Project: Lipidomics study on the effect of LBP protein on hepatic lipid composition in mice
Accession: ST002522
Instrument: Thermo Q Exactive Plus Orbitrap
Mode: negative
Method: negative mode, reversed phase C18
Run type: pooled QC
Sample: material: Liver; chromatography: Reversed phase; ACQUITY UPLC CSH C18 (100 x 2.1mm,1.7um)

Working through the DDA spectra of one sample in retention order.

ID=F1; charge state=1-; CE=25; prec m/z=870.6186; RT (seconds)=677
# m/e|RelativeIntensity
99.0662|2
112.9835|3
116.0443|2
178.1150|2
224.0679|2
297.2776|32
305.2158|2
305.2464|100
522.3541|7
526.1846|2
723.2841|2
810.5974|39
Fragments are those of a phosphatidylcholine. Mass fits PC 19:0_20:3, C47H88NO8P, as [M+HCOO]-.
Annotated peaks: m/z 297.2776 C19H37O2-; m/z 305.2464 C20H33O2-; m/z 810.5974 C46H85NO8P- (C2H4O2 lost)

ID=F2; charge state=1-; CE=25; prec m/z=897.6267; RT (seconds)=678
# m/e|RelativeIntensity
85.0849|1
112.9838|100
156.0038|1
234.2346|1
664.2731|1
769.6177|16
Ion formula C47H91N2NaO10P-; adduct and structure open. This ion alone may not settle the call.
Annotated peaks: m/z 112.9838 C2H2NaO4-; m/z 769.6177 C44H86N2O6P-

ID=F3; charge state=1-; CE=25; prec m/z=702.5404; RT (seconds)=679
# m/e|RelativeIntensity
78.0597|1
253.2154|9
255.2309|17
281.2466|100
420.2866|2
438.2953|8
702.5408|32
Ion formula C39H77NO7P-; adduct and structure open.
Annotated peaks: m/z 253.2154 C16H29O2-; m/z 255.2309 C16H31O2-; m/z 281.2466 C18H33O2-; m/z 438.2953 C21H45NO6P-; m/z 702.5408 C39H77NO7P- precursor

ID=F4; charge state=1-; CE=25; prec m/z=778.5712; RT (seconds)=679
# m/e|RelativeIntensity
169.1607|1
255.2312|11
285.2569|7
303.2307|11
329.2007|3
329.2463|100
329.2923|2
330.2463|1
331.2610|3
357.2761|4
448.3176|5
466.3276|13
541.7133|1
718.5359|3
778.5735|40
Likely formula C45H82NO7P ([M-H]-, ion C45H81NO7P-).
Annotated peaks: m/z 255.2312 C16H31O2-; m/z 285.2569 C21H33-; m/z 303.2307 C20H31O2-; m/z 329.2463 C22H33O2-; m/z 448.3176 C23H47NO5P-; m/z 466.3276 C23H49NO6P-; m/z 778.5735 C45H81NO7P- precursor

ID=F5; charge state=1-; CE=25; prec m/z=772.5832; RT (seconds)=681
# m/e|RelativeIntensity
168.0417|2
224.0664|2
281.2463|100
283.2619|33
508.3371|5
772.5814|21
Likely formula C43H84NO8P ([M-H]-, ion C43H83NO8P-).
Annotated peaks: m/z 281.2463 C18H33O2-; m/z 283.2619 C18H35O2-; m/z 508.3371 C25H51NO7P-; m/z 772.5814 C43H83NO8P- precursor
Possible structures for C43H84NO8P [M-H]- (probability): PE-NMe2(18:1(11Z)/18:0), CCCCCCC=CCCCCCCCCCC(=O)OCC(COP(=O)(O)OCCN(C)C)OC(=O)CCCCCCCCCCCCCCCCC (7%); CCCCCCCCC=CCCCCCCCC(=O)OC(COC(=O)CCCCCCCCCCCCCCCCC)COP(=O)([O-])OC[N+](C)(C)C (4%); other (89%)

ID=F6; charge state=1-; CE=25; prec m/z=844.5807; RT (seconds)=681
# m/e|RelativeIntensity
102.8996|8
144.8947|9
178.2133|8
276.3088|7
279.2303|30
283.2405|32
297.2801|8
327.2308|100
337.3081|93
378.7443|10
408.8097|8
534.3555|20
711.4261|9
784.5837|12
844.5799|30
Likely formula C49H84NO8P ([M-H]-, ion C49H83NO8P-). Class: Glycerophospholipids.
Annotated peaks: m/z 279.2303 C18H31O2-; m/z 283.2405 C21H31-; m/z 327.2308 C22H31O2-; m/z 337.3081 C22H41O2-; m/z 534.3555 C34H48NO4-; m/z 844.5799 C49H83NO8P- precursor

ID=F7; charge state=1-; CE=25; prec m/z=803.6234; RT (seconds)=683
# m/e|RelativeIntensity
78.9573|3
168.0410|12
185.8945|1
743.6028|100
Lipid SM 38:1;O2 (C43H87N2O6P, [M+HCOO]-); chains and positions are not fixed.
Annotated peaks: m/z 168.0410 C4H11NO4P-; m/z 743.6028 C42H84N2O6P- (C2H4O2 lost)

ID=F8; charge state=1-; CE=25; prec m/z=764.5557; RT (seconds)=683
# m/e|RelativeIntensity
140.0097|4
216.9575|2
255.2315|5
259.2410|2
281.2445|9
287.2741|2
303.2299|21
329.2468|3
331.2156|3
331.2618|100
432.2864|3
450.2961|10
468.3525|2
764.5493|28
Likely formula C44H80NO7P ([M-H]-, ion C44H79NO7P-).
Annotated peaks: m/z 255.2315 C16H31O2-; m/z 303.2299 C20H31O2-; m/z 331.2618 C22H35O2-; m/z 450.2961 C22H45NO6P-; m/z 764.5493 C44H79NO7P- precursor

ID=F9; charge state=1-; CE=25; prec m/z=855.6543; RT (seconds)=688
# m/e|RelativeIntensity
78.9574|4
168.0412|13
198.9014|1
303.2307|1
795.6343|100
sphingomyelin; SM 42:3;O2; C47H91N2O6P; [M+HCOO]-. Only the total of carbons and double bonds is known.
Annotated peaks: m/z 168.0412 C4H11NO4P-; m/z 795.6343 C46H88N2O6P- (C2H4O2 lost)

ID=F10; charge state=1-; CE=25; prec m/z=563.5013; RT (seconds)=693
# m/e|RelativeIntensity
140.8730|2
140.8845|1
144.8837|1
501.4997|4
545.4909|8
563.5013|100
Likely formula C36H68O4 ([M-H]-, ion C36H67O4-). Class: Fatty Acyls.
Annotated peaks: m/z 501.4997 C35H65O- (CH2O3 lost); m/z 545.4909 C36H65O3- (H2O lost); m/z 563.5013 C36H67O4- precursor

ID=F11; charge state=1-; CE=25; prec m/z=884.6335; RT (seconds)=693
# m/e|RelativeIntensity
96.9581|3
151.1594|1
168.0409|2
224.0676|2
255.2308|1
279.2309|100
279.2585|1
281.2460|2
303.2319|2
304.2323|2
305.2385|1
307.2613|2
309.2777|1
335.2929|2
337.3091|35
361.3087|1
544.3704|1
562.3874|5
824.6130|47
PC 18:2_22:1, C48H90NO8P, [M+HCOO]-; phosphatidylcholine by its class-specific fragments. Chain lengths come from the fragments; sn-positions and double-bond positions are open.
Annotated peaks: m/z 279.2309 C18H31O2-; m/z 337.3091 C22H41O2-; m/z 824.6130 C47H87NO8P- (C2H4O2 lost)

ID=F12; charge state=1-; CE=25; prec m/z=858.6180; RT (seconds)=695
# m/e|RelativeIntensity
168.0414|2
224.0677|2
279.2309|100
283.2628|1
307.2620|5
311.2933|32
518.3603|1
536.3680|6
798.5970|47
Head-group and chain ions give phosphatidylcholine: PC 18:2_20:0, C46H88NO8P, [M+HCOO]-. Double-bond positions are not determined.
Annotated peaks: m/z 279.2309 C18H31O2-; m/z 307.2620 C20H35O2-; m/z 311.2933 C20H39O2-; m/z 536.3680 C27H55NO7P-; m/z 798.5970 C45H85NO8P- (C2H4O2 lost)
